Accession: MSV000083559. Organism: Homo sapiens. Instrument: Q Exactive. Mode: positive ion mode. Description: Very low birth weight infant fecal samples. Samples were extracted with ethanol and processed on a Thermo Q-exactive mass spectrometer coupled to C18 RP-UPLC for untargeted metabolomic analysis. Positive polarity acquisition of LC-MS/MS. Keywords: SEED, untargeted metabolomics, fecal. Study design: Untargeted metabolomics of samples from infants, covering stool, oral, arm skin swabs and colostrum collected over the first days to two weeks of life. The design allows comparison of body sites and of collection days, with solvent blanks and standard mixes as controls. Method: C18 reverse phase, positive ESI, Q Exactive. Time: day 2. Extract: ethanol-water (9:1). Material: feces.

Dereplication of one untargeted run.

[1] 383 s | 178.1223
major, over 25%: 119.0493 [C8H7O+ (loss of C3H9N)],178.1226 [precursor]. minor, up to 25%: 58.0657 [C3H8N+],88.0215,91.0543 [C7H7+ (loss of C4H9NO)],120.0524,126.0663,136.0870,137.0711,137.1071,161.0709.
Annotation: Ion formula C11H16NO+; adduct and structure open.
Possible structures for C11H16NO [M]+ (probability): (2-formylphenyl)methyl-trimethylazanium, C[N+](C)(C)Cc1ccccc1C=O: 0.08; (3-formylphenyl)methyl-trimethylazanium, C[N+](C)(C)Cc1cccc(C=O)c1: 0.05; something else: 0.87

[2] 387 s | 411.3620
major, over 25%: 97.0649 [C6H9O+],109.0649 [C7H9O+],411.3621 [precursor]. minor, up to 25%: 55.0548 [C4H7+],69.0704 [C5H9+],81.0701 [C6H9+],83.0496 [C5H7O+],83.0856 [C6H11+],95.0855 [C7H11+],97.1013 [C7H13+],109.1012 [C8H13+],111.1168 [C8H15+],121.1011 [C9H13+],123.0805 [C8H11O+],123.1163 [C9H15+],133.1012 [C10H13+],147.1166 [C11H15+],299.2381 [C21H31O+],313.2528 [C22H33O+ (loss of C7H14)].
Annotation: C29H47O+; most likely C29H46O as [M+H]+. No structure assigned. Class: Steroids and steroid derivatives.
Possible structures for C29H46O [M+H]+ (probability): Stigmasta-4,22-dien-3-one, CCC(C=CC(C)C1CCC2C3CCC4=CC(=O)CCC4(C)C3CCC12C)C(C)C: 0.21; C=C(CCC(C)C1CCC2C3CCC4=CC(=O)CCC4(C)C3CCC12C)C(C)CC: 0.03; something else: 0.76

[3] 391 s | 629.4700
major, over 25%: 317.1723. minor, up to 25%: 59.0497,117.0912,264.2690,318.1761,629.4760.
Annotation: Unknown.

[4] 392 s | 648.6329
major, over 25%: 264.2686 [C18H34N+]. minor, up to 25%: 59.0497 [C3H7O+],117.0915 [C6H13O2+],252.2686 [C17H34N+],265.2721,282.2785 [C18H36NO+].
Annotation: ceramide; Cer 18:1;O2/24:1; C42H81NO3; [M+H]+.

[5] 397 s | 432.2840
major, over 25%: 89.0599 [C4H9O2+ (piece *CCOCCO)],119.0857 [C9H11+],133.0861 [C6H13O3+ (piece *CCOCCOCCO)]. minor, up to 25%: 90.9767,135.0807 [C9H11O+],158.9642,177.1124 [C8H17O4+ (piece *CCOCCOCCOCCO)],226.9518,415.2546 [C18H39O10+ (loss of NH3)].
Annotation: Best structure, with high confidence: Nonaethylene glycol, OCCOCCOCCOCCOCCOCCOCCOCCOCCO (C18H38O10, [M+NH4]+). Class: Organooxygen compounds.
Possible structures for C18H38O10 [M+NH4]+ (probability): Nonaethylene glycol, OCCOCCOCCOCCOCCOCCOCCOCCOCCO: 0.91; something else: 0.09

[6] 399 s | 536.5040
major, over 25%: 262.2530 [C18H32N+],264.2686 [C18H34N+],282.2790 [C18H36NO+]. minor, up to 25%: 56.0500 [C3H6N+],67.0547 [C5H7+],81.0703 [C6H9+],82.0654 [C5H8N+],93.0700 [C7H9+],94.0654 [C6H8N+],250.2526 [C17H32N+],252.2688 [C17H34N+],263.2567,265.2721,280.2637 [C18H34NO+],281.2945,299.3061,518.4935 [C34H64NO2+ (loss of H2O)].
Annotation: Lipid: Cer 34:2;O2 (C34H65NO3, [M+H]+).

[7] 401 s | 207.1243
major, over 25%: 165.1138 [C8H13N4+ (loss of C2H2O)],166.0977 [C8H12N3O+ (loss of C2H3N)],207.1247 [precursor]. minor, up to 25%: 83.0607 [C4H7N2+],115.9643,124.0870 [C6H10N3+ (loss of C4H5NO)],148.0870 [C8H10N3+ (loss of C2H5NO)],149.0596,149.0714 [C8H9N2O+ (loss of C2H6N2)],166.1168,167.0804,190.0975 [C10H12N3O+ (loss of NH3)].
Annotation: Ion formula C10H15N4O+; adduct and structure open.

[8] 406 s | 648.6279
major, over 25%: 264.2686 [C18H34N+]. minor, up to 25%: 252.2684 [C17H34N+],265.2720,282.2788 [C18H36NO+],365.3023.
Annotation: Lipid: Cer 18:1;O2/24:1 (C42H81NO3, [M+H]+).

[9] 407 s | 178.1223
major, over 25%: 119.0492 [C8H7O+ (loss of C3H9N)],178.1225 [precursor]. minor, up to 25%: 58.0656 [C3H8N+],91.0543 [C7H7+ (loss of C4H9NO)],120.0525,136.0868,137.1076.
Annotation: Ion formula C11H16NO+; adduct and structure open.
Possible structures for C11H16NO [M]+ (probability): (2-formylphenyl)methyl-trimethylazanium, C[N+](C)(C)Cc1ccccc1C=O: 0.08; (3-formylphenyl)methyl-trimethylazanium, C[N+](C)(C)Cc1cccc(C=O)c1: 0.05; something else: 0.87

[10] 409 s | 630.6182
major, over 25%: 264.2685 [C18H34N+]. minor, up to 25%: 59.0497 [C3H7O+],252.2685 [C17H34N+],265.2720,282.2791 [C18H36NO+],319.1882.
Annotation: Cer 18:1;O2/24:1, C42H81NO3, [M+H-H2O]+; ceramide by its class-specific fragments. Double-bond positions are not determined.

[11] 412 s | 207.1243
major, over 25%: 165.1137 [C8H13N4+ (loss of C2H2O)],166.0976 [C8H12N3O+ (loss of C2H3N)],207.1245 [precursor]. minor, up to 25%: 83.0606 [C4H7N2+],124.0871 [C6H10N3+ (loss of C4H5NO)],148.0870 [C8H10N3+ (loss of C2H5NO)],149.0712 [C8H9N2O+ (loss of C2H6N2)],166.1167,190.0977 [C10H12N3O+ (loss of NH3)].
Annotation: Ion formula C10H15N4O+; adduct and structure open.

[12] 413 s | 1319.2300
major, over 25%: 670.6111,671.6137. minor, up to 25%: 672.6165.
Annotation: No confident match or formula.

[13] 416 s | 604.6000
major, over 25%: 264.2684 [C18H34N+]. minor, up to 25%: 59.0497 [C3H7O+],87.0441 [C4H7O2+],236.2375 [C16H30N+],252.2692 [C17H34N+],265.2724,282.2778 [C18H36NO+].
Annotation: Cer 18:1;O2/22:0, C40H79NO3, [M+H-H2O]+; ceramide by its class-specific fragments. Double-bond positions are not determined.

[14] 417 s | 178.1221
major, over 25%: 119.0493 [C8H7O+ (loss of C3H9N)],178.1224 [precursor]. minor, up to 25%: 58.0657 [C3H8N+],59.0735,91.0543 [C7H7+ (loss of C4H9NO)],120.0524,135.0918,136.0870,137.0708,137.1071,161.0718,161.1075.
Annotation: Ion formula C11H16NO+; adduct and structure open.
Possible structures for C11H16NO [M]+ (probability): (2-formylphenyl)methyl-trimethylazanium, C[N+](C)(C)Cc1ccccc1C=O: 0.08; (3-formylphenyl)methyl-trimethylazanium, C[N+](C)(C)Cc1cccc(C=O)c1: 0.05; something else: 0.87

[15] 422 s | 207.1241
major, over 25%: 165.1137 [C8H13N4+ (loss of C2H2O)],166.0976 [C8H12N3O+ (loss of C2H3N)],207.1246 [precursor]. minor, up to 25%: 83.0606 [C4H7N2+],124.0870 [C6H10N3+ (loss of C4H5NO)],148.0869 [C8H10N3+ (loss of C2H5NO)],149.0712 [C8H9N2O+ (loss of C2H6N2)],166.1169,190.0974 [C10H12N3O+ (loss of NH3)].
Annotation: C10H15N4O+; most likely C10H14N4O as [M+H]+. No structure assigned.

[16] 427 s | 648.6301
major, over 25%: 262.2530 [C18H32N+],264.2685 [C18H34N+]. minor, up to 25%: 82.0654 [C5H8N+],250.2532 [C17H32N+],263.2564,265.2721,280.2633 [C18H34NO+].
Annotation: C42H82NO3+; most likely C42H81NO3 as [M+H]+. No structure assigned.

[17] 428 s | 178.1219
major, over 25%: 119.0493 [C8H7O+ (loss of C3H9N)],178.1222 [precursor]. minor, up to 25%: 58.0657 [C3H8N+],73.0286,91.0543 [C7H7+ (loss of C4H9NO)],95.0604,109.0760,120.0525,126.0663,135.0915,136.0870,137.0706,137.1074,138.1024,161.1079.
Annotation: Ion formula C11H16NO+; adduct and structure open.
Possible structures for C11H16NO [M]+ (probability): (2-formylphenyl)methyl-trimethylazanium, C[N+](C)(C)Cc1ccccc1C=O: 0.08; (3-formylphenyl)methyl-trimethylazanium, C[N+](C)(C)Cc1cccc(C=O)c1: 0.05; something else: 0.87

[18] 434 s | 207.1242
major, over 25%: 165.1137 [C8H13N4+ (loss of C2H2O)],166.0977 [C8H12N3O+ (loss of C2H3N)],207.1245 [precursor]. minor, up to 25%: 83.0606 [C4H7N2+],124.0871 [C6H10N3+ (loss of C4H5NO)],125.0708 [C6H9N2O+ (loss of C4H6N2)],148.0870 [C8H10N3+ (loss of C2H5NO)],149.0711 [C8H9N2O+ (loss of C2H6N2)],166.1170,190.0974 [C10H12N3O+ (loss of NH3)].
Annotation: Ion formula C10H15N4O+; adduct and structure open.
